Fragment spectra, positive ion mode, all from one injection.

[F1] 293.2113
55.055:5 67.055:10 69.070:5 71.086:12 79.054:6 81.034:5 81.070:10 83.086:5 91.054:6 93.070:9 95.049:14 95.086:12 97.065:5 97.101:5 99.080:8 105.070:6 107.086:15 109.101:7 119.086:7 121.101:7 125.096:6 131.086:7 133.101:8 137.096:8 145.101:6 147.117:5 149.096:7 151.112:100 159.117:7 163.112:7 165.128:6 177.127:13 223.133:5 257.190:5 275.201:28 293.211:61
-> Ion formula C18H29O3+; adduct and structure open. Retention 571 s.
Peaks: 55.055 C4H7+; 67.055 C5H7+; 69.070 C5H9+; 71.086 C5H11+; 79.054 C6H7+; 81.034 C5H5O+; 81.070 C6H9+; 83.086 C6H11+; 91.054 C7H7+; 93.070 C7H9+; 95.049 C6H7O+; 95.086 C7H11+; 97.065 C6H9O+; 97.101 C7H13+; 99.080 C6H11O+; 105.070 C8H9+; 107.086 C8H11+; 109.101 C8H13+; 119.086 C9H11+; 121.101 C9H13+; 125.096 C8H13O+; 131.086 C10H11+; 133.101 C10H13+; 137.096 C9H13O+; 145.101 C11H13+; 147.117 C11H15+; 149.096 C10H13O+; 151.112 C10H15O+; 159.117 C12H15+; 163.112 C11H15O+; 165.128 C11H17O+; 177.127 C12H17O+; 223.133 C13H19O3+ loss of C5H10; 257.190 C18H25O+ loss of 2 H2O; 275.201 C18H27O2+ loss of H2O; 293.211 precursor

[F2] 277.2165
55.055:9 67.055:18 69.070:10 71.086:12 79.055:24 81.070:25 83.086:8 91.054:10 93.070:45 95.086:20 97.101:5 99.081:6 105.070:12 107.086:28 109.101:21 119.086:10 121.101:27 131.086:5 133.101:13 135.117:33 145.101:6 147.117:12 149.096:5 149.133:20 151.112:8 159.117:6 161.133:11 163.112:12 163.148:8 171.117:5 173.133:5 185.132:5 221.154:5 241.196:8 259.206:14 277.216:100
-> Ion formula C18H29O2+; adduct and structure open. Retention 572 s.
Peaks: 55.055 C4H7+; 67.055 C5H7+; 69.070 C5H9+; 71.086 C5H11+; 79.055 C6H7+; 81.070 C6H9+; 83.086 C6H11+; 91.054 C7H7+; 93.070 C7H9+; 95.086 C7H11+; 97.101 C7H13+; 99.081 C6H11O+; 105.070 C8H9+; 107.086 C8H11+; 109.101 C8H13+; 119.086 C9H11+; 121.101 C9H13+; 131.086 C10H11+; 133.101 C10H13+; 135.117 C10H15+; 145.101 C11H13+; 147.117 C11H15+; 149.096 C10H13O+; 149.133 C11H17+; 151.112 C10H15O+; 159.117 C12H15+; 161.133 C12H17+; 163.112 C11H15O+; 163.148 C12H19+; 173.133 C13H17+; 221.154 C14H21O2+ loss of C4H8; 241.196 C18H25+ loss of 2 H2O; 259.206 C18H27O+ loss of H2O; 277.216 precursor

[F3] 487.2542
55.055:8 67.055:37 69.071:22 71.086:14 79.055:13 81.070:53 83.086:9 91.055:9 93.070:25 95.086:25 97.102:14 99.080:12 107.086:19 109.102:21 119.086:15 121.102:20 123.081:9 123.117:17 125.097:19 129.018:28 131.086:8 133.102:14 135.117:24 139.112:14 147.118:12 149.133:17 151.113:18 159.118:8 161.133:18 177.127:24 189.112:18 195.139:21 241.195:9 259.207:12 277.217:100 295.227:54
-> Ion formula C24H39O10+; adduct and structure open. Retention 572 s.
Peaks: 55.055 C4H7+; 67.055 C5H7+; 69.071 C5H9+; 71.086 C5H11+; 79.055 C6H7+; 81.070 C6H9+; 83.086 C6H11+; 91.055 C7H7+; 93.070 C7H9+; 95.086 C7H11+; 97.102 C7H13+; 99.080 C6H11O+; 107.086 C8H11+; 109.102 C8H13+; 119.086 C9H11+; 121.102 C9H13+; 123.081 C8H11O+; 123.117 C9H15+; 125.097 C8H13O+; 129.018 C5H5O4+; 131.086 C10H11+; 133.102 C10H13+; 135.117 C10H15+; 139.112 C9H15O+; 147.118 C11H15+; 149.133 C11H17+; 151.113 C10H15O+; 159.118 C12H15+; 161.133 C12H17+; 177.127 C12H17O+; 189.112 C9H17O4+; 195.139 C12H19O2+; 241.195 C18H25+; 259.207 C18H27O+; 277.217 C18H29O2+; 295.227 C18H31O3+

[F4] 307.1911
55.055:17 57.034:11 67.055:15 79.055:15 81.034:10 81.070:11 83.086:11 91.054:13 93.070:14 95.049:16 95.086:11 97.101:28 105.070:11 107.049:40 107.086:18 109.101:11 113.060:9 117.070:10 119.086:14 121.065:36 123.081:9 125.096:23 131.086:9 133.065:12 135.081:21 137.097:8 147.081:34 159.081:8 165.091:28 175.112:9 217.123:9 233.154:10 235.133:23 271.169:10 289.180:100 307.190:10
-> Ion formula C18H27O4+; adduct and structure open. Retention 572 s.
Peaks: 55.055 C4H7+; 57.034 C3H5O+; 67.055 C5H7+; 79.055 C6H7+; 81.034 C5H5O+; 81.070 C6H9+; 83.086 C6H11+; 91.054 C7H7+; 93.070 C7H9+; 95.049 C6H7O+; 95.086 C7H11+; 97.101 C7H13+; 105.070 C8H9+; 107.049 C7H7O+; 107.086 C8H11+; 109.101 C8H13+; 113.060 C6H9O2+; 117.070 C9H9+; 119.086 C9H11+; 121.065 C8H9O+; 123.081 C8H11O+; 125.096 C8H13O+; 131.086 C10H11+; 133.065 C9H9O+; 135.081 C9H11O+; 137.097 C9H13O+; 147.081 C10H11O+; 159.081 C11H11O+; 165.091 C10H13O2+; 175.112 C12H15O+; 217.123 C14H17O2+ loss of C4H10O2; 233.154 C15H21O2+ loss of C3H6O2; 235.133 C14H19O3+ loss of C4H8O; 271.169 C18H23O2+ loss of 2 H2O; 289.180 C18H25O3+ loss of H2O; 307.190 precursor

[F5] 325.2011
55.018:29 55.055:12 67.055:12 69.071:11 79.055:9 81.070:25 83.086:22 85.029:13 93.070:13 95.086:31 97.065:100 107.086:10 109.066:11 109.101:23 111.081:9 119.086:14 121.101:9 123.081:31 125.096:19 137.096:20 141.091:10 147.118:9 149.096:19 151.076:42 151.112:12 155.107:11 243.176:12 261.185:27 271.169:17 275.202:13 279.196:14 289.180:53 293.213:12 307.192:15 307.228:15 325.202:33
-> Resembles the [M+H-2H2O]+ spectrum of FA 18:2;O3 (m/z 293.2111); the precursor differs by +O2. Ion formula C18H29O5+. The formula is firmer than the structure. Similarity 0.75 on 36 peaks. Retention 573 s.
Peaks: 55.018 C3H3O+; 55.055 C4H7+; 67.055 C5H7+; 69.071 C5H9+; 79.055 C6H7+; 81.070 C6H9+; 83.086 C6H11+; 93.070 C7H9+; 95.086 C7H11+; 97.065 C6H9O+; 107.086 C8H11+; 109.066 C7H9O+; 109.101 C8H13+; 119.086 C9H11+; 121.101 C9H13+; 123.081 C8H11O+; 125.096 C8H13O+; 137.096 C9H13O+; 141.091 C8H13O2+; 147.118 C11H15+; 149.096 C10H13O+; 151.076 C9H11O2+; 151.112 C10H15O+; 155.107 C9H15O2+; 261.185 C17H25O2+ loss of CH2O2 + H2O; 271.169 C18H23O2+ loss of 3 H2O; 279.196 C17H27O3+ loss of CH2O2; 289.180 C18H25O3+ loss of 2 H2O; 307.192 C18H27O4+ loss of H2O; 325.202 precursor

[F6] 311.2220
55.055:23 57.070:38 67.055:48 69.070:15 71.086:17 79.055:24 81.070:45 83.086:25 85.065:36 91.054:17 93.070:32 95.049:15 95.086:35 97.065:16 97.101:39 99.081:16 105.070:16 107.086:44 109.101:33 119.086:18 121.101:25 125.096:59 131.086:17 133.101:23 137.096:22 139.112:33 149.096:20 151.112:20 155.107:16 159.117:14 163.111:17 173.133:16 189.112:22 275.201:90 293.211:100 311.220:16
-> Ion formula C18H31O4+; adduct and structure open. Class: Fatty Acyls. Retention 574 s.
Peaks: 55.055 C4H7+; 57.070 C4H9+; 67.055 C5H7+; 69.070 C5H9+; 71.086 C5H11+; 79.055 C6H7+; 81.070 C6H9+; 83.086 C6H11+; 85.065 C5H9O+; 91.054 C7H7+; 93.070 C7H9+; 95.049 C6H7O+; 95.086 C7H11+; 97.065 C6H9O+; 97.101 C7H13+; 99.081 C6H11O+; 105.070 C8H9+; 107.086 C8H11+; 109.101 C8H13+; 119.086 C9H11+; 121.101 C9H13+; 125.096 C8H13O+; 131.086 C10H11+; 133.101 C10H13+; 137.096 C9H13O+; 139.112 C9H15O+; 149.096 C10H13O+; 151.112 C10H15O+; 155.107 C9H15O2+; 159.117 C12H15+; 163.111 C11H15O+; 189.112 C9H17O4+; 275.201 C18H27O2+ loss of 2 H2O; 293.211 C18H29O3+ loss of H2O; 311.220 precursor

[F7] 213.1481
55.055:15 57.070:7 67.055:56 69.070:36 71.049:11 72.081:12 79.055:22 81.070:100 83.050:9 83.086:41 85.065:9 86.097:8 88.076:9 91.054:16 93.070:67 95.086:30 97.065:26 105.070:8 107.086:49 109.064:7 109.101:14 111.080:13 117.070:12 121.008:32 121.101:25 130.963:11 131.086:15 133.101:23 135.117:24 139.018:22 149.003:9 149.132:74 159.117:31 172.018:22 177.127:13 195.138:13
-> Ion formula C12H21O3+; adduct and structure open. Retention 574 s.
Peaks: 55.055 C4H7+; 57.070 C4H9+; 67.055 C5H7+; 69.070 C5H9+; 71.049 C4H7O+; 79.055 C6H7+; 81.070 C6H9+; 83.050 C5H7O+; 83.086 C6H11+; 85.065 C5H9O+; 91.054 C7H7+; 93.070 C7H9+; 95.086 C7H11+; 97.065 C6H9O+; 105.070 C8H9+; 107.086 C8H11+; 109.064 C7H9O+; 109.101 C8H13+; 111.080 C7H11O+; 117.070 C9H9+ loss of C3H12O3; 121.101 C9H13+ loss of C3H8O3; 131.086 C10H11+ loss of C2H10O3; 133.101 C10H13+ loss of C2H8O3; 135.117 C10H15+ loss of C2H6O3; 149.132 C11H17+ loss of CH2O2 + H2O; 159.117 C12H15+ loss of 3 H2O; 177.127 C12H17O+ loss of 2 H2O; 195.138 C12H19O2+ loss of H2O

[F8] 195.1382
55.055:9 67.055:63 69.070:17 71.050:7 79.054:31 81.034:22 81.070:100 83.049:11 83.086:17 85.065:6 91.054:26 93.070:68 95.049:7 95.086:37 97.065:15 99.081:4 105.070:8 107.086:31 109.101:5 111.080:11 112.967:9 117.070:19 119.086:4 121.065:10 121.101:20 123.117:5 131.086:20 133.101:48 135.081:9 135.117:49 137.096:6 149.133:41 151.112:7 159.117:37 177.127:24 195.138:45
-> Ion formula C12H19O2+; adduct and structure open. Retention 576 s.
Peaks: 55.055 C4H7+; 67.055 C5H7+; 69.070 C5H9+; 71.050 C4H7O+; 79.054 C6H7+; 81.034 C5H5O+; 81.070 C6H9+; 83.049 C5H7O+; 83.086 C6H11+; 85.065 C5H9O+; 91.054 C7H7+; 93.070 C7H9+; 95.049 C6H7O+; 95.086 C7H11+; 97.065 C6H9O+ loss of C6H10O; 99.081 C6H11O+ loss of C6H8O; 105.070 C8H9+ loss of C4H10O2; 107.086 C8H11+ loss of C4H8O2; 109.101 C8H13+ loss of C4H6O2; 111.080 C7H11O+ loss of C5H8O; 117.070 C9H9+ loss of C3H10O2; 119.086 C9H11+ loss of C3H8O2; 121.065 C8H9O+ loss of C4H10O; 121.101 C9H13+ loss of C3H6O2; 123.117 C9H15+ loss of C3H4O2; 131.086 C10H11+ loss of C2H8O2; 133.101 C10H13+ loss of C2H6O2; 135.081 C9H11O+ loss of C3H8O; 135.117 C10H15+ loss of C2H4O2; 137.096 C9H13O+ loss of C3H6O; 149.133 C11H17+ loss of CH2O2; 151.112 C10H15O+ loss of C2H4O; 159.117 C12H15+ loss of 2 H2O; 177.127 C12H17O+ loss of H2O; 195.138 precursor

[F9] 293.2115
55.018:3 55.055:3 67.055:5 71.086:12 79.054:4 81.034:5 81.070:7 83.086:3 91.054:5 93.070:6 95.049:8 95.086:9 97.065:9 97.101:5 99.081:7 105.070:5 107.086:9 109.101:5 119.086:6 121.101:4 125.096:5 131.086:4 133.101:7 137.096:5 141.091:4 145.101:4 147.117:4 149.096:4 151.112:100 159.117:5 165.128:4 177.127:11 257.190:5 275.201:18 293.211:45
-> Ion formula C18H29O3+; adduct and structure open. Retention 577 s.
Peaks: 67.055 C5H7+; 71.086 C5H11+; 79.054 C6H7+; 81.034 C5H5O+; 81.070 C6H9+; 91.054 C7H7+; 93.070 C7H9+; 95.049 C6H7O+; 95.086 C7H11+; 97.065 C6H9O+; 97.101 C7H13+; 99.081 C6H11O+; 105.070 C8H9+; 107.086 C8H11+; 109.101 C8H13+; 119.086 C9H11+; 121.101 C9H13+; 125.096 C8H13O+; 133.101 C10H13+; 137.096 C9H13O+; 151.112 C10H15O+; 159.117 C12H15+; 177.127 C12H17O+; 257.190 C18H25O+ loss of 2 H2O; 275.201 C18H27O2+ loss of H2O; 293.211 precursor

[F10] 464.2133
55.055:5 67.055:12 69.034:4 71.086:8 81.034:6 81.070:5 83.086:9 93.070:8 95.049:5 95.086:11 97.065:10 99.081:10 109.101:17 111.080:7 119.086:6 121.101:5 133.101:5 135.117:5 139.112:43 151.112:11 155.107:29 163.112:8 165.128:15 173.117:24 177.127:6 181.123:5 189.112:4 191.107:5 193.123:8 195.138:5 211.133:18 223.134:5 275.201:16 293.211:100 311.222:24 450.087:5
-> Ion C20H34NO11+; neutral C20H30O11, RDBE 6; structure open. Retention 577 s.
Peaks: 55.055 C4H7+; 67.055 C5H7+; 69.034 C4H5O+; 71.086 C5H11+; 81.034 C5H5O+; 81.070 C6H9+; 83.086 C6H11+; 93.070 C7H9+; 95.049 C6H7O+; 95.086 C7H11+; 97.065 C6H9O+; 99.081 C6H11O+; 109.101 C8H13+; 111.080 C7H11O+; 119.086 C9H11+; 121.101 C9H13+; 133.101 C10H13+; 135.117 C10H15+; 139.112 C9H15O+; 151.112 C10H15O+; 155.107 C9H15O2+; 163.112 C11H15O+; 165.128 C11H17O+; 173.117 C9H17O3+; 177.127 C12H17O+; 181.123 C11H17O2+; 189.112 C9H17O4+; 191.107 C12H15O2+; 193.123 C12H17O2+; 195.138 C12H19O2+; 211.133 C12H19O3+; 223.134 C13H19O3+; 275.201 C18H27O2+; 293.211 C18H29O3+; 311.222 C18H31O4+

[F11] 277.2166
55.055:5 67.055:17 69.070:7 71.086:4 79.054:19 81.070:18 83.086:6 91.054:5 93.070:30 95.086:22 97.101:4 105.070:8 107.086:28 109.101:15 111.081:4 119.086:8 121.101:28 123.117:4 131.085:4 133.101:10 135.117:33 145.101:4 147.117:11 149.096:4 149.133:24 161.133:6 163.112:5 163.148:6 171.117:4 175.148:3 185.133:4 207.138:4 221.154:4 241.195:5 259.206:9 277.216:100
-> Ion formula C18H29O2+; adduct and structure open. Retention 577 s.
Peaks: 55.055 C4H7+; 67.055 C5H7+; 69.070 C5H9+; 71.086 C5H11+; 79.054 C6H7+; 81.070 C6H9+; 83.086 C6H11+; 91.054 C7H7+; 93.070 C7H9+; 95.086 C7H11+; 97.101 C7H13+; 105.070 C8H9+; 107.086 C8H11+; 109.101 C8H13+; 111.081 C7H11O+; 119.086 C9H11+; 121.101 C9H13+; 123.117 C9H15+; 131.085 C10H11+; 133.101 C10H13+; 135.117 C10H15+; 145.101 C11H13+; 147.117 C11H15+; 149.096 C10H13O+; 149.133 C11H17+; 161.133 C12H17+; 163.112 C11H15O+; 163.148 C12H19+; 175.148 C13H19+; 207.138 C13H19O2+ loss of C5H10; 221.154 C14H21O2+ loss of C4H8; 241.195 C18H25+ loss of 2 H2O; 259.206 C18H27O+ loss of H2O; 277.216 precursor

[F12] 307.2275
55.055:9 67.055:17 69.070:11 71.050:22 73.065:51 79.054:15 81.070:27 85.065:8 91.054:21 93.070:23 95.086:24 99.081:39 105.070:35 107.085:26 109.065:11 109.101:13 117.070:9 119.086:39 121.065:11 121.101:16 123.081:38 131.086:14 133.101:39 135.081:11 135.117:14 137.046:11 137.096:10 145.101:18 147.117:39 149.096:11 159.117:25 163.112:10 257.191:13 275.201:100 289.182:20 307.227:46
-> Ion formula C19H31O3+; adduct and structure open. Retention 578 s.
Peaks: 55.055 C4H7+; 67.055 C5H7+; 69.070 C5H9+; 71.050 C4H7O+; 73.065 C4H9O+; 79.054 C6H7+; 81.070 C6H9+; 85.065 C5H9O+; 91.054 C7H7+; 93.070 C7H9+; 95.086 C7H11+; 99.081 C6H11O+; 105.070 C8H9+; 107.085 C8H11+; 109.065 C7H9O+; 109.101 C8H13+; 117.070 C9H9+; 119.086 C9H11+; 121.065 C8H9O+; 121.101 C9H13+; 123.081 C8H11O+; 131.086 C10H11+; 133.101 C10H13+; 135.081 C9H11O+; 135.117 C10H15+; 137.096 C9H13O+; 145.101 C11H13+; 147.117 C11H15+; 149.096 C10H13O+; 159.117 C12H15+; 163.112 C11H15O+; 257.191 C18H25O+ loss of CH6O2; 275.201 C18H27O2+ loss of CH4O; 307.227 precursor

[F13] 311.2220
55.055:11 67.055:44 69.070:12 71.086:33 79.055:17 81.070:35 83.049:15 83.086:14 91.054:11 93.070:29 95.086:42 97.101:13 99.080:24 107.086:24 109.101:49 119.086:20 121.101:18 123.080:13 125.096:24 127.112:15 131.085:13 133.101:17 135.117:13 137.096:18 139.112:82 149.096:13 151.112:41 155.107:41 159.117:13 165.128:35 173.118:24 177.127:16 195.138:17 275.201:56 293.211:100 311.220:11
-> Ion formula C18H31O4+; adduct and structure open. Retention 579 s.
Peaks: 55.055 C4H7+; 67.055 C5H7+; 69.070 C5H9+; 71.086 C5H11+; 79.055 C6H7+; 81.070 C6H9+; 83.049 C5H7O+; 83.086 C6H11+; 91.054 C7H7+; 93.070 C7H9+; 95.086 C7H11+; 97.101 C7H13+; 99.080 C6H11O+; 107.086 C8H11+; 109.101 C8H13+; 119.086 C9H11+; 121.101 C9H13+; 123.080 C8H11O+; 125.096 C8H13O+; 127.112 C8H15O+; 131.085 C10H11+; 133.101 C10H13+; 135.117 C10H15+; 137.096 C9H13O+; 139.112 C9H15O+; 149.096 C10H13O+; 151.112 C10H15O+; 155.107 C9H15O2+; 159.117 C12H15+; 165.128 C11H17O+; 173.118 C9H17O3+; 177.127 C12H17O+; 195.138 C12H19O2+; 275.201 C18H27O2+ loss of 2 H2O; 293.211 C18H29O3+ loss of H2O; 311.220 precursor

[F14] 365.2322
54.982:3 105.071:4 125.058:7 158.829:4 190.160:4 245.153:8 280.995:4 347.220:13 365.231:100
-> Not annotated. Retention 580 s.

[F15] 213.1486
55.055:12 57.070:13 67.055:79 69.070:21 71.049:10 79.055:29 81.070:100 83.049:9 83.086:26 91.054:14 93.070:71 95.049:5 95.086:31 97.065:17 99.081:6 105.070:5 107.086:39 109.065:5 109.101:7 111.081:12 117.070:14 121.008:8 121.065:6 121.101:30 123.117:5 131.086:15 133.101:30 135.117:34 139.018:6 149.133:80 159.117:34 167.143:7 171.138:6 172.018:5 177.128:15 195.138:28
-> Ion formula C12H21O3+; adduct and structure open. Retention 580 s.
Peaks: 55.055 C4H7+; 57.070 C4H9+; 67.055 C5H7+; 69.070 C5H9+; 71.049 C4H7O+; 79.055 C6H7+; 81.070 C6H9+; 83.049 C5H7O+; 83.086 C6H11+; 91.054 C7H7+; 93.070 C7H9+; 95.049 C6H7O+; 95.086 C7H11+; 97.065 C6H9O+; 99.081 C6H11O+; 105.070 C8H9+; 107.086 C8H11+; 109.065 C7H9O+; 109.101 C8H13+; 111.081 C7H11O+; 117.070 C9H9+ loss of C3H12O3; 121.101 C9H13+ loss of C3H8O3; 123.117 C9H15+ loss of C3H6O3; 131.086 C10H11+ loss of C2H10O3; 133.101 C10H13+ loss of C2H8O3; 135.117 C10H15+ loss of C2H6O3; 149.133 C11H17+ loss of CH2O2 + H2O; 159.117 C12H15+ loss of 3 H2O; 167.143 C11H19O+ loss of CH2O2; 171.138 C10H19O2+ loss of C2H2O; 177.128 C12H17O+ loss of 2 H2O; 195.138 C12H19O2+ loss of H2O

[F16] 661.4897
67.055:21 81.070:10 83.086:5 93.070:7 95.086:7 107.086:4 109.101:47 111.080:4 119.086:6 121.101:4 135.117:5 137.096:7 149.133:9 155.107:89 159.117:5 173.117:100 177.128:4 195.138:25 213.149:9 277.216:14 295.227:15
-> Ion formula C36H69O10+; adduct and structure open. Retention 581 s.
Peaks: 67.055 C5H7+; 81.070 C6H9+; 83.086 C6H11+; 93.070 C7H9+; 95.086 C7H11+; 109.101 C8H13+; 119.086 C9H11+; 135.117 C10H15+; 137.096 C9H13O+; 149.133 C11H17+; 155.107 C9H15O2+; 159.117 C12H15+; 173.117 C9H17O3+; 195.138 C12H19O2+; 213.149 C12H21O3+; 277.216 C18H29O2+; 295.227 C18H31O3+

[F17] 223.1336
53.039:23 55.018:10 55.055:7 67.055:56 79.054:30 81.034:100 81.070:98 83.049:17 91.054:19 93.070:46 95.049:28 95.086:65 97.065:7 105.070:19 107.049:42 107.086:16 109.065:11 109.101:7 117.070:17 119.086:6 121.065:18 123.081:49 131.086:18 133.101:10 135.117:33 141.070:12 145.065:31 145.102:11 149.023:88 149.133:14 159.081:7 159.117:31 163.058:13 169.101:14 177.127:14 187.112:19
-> Ion formula C13H19O3+; adduct and structure open. Retention 581 s.
Peaks: 53.039 C4H5+; 55.018 C3H3O+; 55.055 C4H7+; 67.055 C5H7+; 79.054 C6H7+; 81.034 C5H5O+; 81.070 C6H9+; 83.049 C5H7O+; 91.054 C7H7+; 93.070 C7H9+; 95.049 C6H7O+; 95.086 C7H11+; 97.065 C6H9O+; 105.070 C8H9+; 107.049 C7H7O+; 107.086 C8H11+; 109.065 C7H9O+; 109.101 C8H13+; 117.070 C9H9+; 119.086 C9H11+; 121.065 C8H9O+; 123.081 C8H11O+; 131.086 C10H11+ loss of C3H8O3; 133.101 C10H13+ loss of C3H6O3; 135.117 C10H15+ loss of C3H4O3; 141.070 C11H9+ loss of C2H10O3; 145.065 C10H9O+ loss of C3H10O2; 145.102 C11H13+ loss of C2H6O3; 149.133 C11H17+ loss of C2H2O3; 159.081 C11H11O+ loss of C2H8O2; 159.117 C12H15+ loss of CH2O2 + H2O; 169.101 C13H13+ loss of 3 H2O; 177.127 C12H17O+ loss of CH2O2; 187.112 C13H15O+ loss of 2 H2O

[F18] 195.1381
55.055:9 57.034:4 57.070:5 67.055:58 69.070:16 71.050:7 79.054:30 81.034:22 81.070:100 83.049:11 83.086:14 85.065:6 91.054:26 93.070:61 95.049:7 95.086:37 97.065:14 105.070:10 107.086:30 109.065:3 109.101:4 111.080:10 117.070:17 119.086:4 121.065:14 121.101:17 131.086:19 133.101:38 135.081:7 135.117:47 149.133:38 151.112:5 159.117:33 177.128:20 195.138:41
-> Ion formula C12H19O2+; adduct and structure open. Retention 581 s.
Peaks: 55.055 C4H7+; 57.034 C3H5O+; 57.070 C4H9+; 67.055 C5H7+; 69.070 C5H9+; 71.050 C4H7O+; 79.054 C6H7+; 81.034 C5H5O+; 81.070 C6H9+; 83.049 C5H7O+; 83.086 C6H11+; 85.065 C5H9O+; 91.054 C7H7+; 93.070 C7H9+; 95.049 C6H7O+; 95.086 C7H11+; 97.065 C6H9O+ loss of C6H10O; 105.070 C8H9+ loss of C4H10O2; 107.086 C8H11+ loss of C4H8O2; 109.101 C8H13+ loss of C4H6O2; 111.080 C7H11O+ loss of C5H8O; 117.070 C9H9+ loss of C3H10O2; 119.086 C9H11+ loss of C3H8O2; 121.065 C8H9O+ loss of C4H10O; 121.101 C9H13+ loss of C3H6O2; 131.086 C10H11+ loss of C2H8O2; 133.101 C10H13+ loss of C2H6O2; 135.081 C9H11O+ loss of C3H8O; 135.117 C10H15+ loss of C2H4O2; 149.133 C11H17+ loss of CH2O2; 151.112 C10H15O+ loss of C2H4O; 159.117 C12H15+ loss of 2 H2O; 177.128 C12H17O+ loss of H2O; 195.138 precursor

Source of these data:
Species: Bacteroides thetaiotaomicron
Instrument: Q Exactive
Study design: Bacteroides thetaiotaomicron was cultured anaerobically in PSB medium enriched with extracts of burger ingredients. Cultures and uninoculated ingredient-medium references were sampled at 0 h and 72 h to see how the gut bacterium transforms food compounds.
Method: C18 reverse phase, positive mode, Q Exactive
Treatment: Tomato extract
Strain: VPI-5482
Medium: PSB
Time: 72 h
Extract: C18 SPE, methanol-water (1:1)
Data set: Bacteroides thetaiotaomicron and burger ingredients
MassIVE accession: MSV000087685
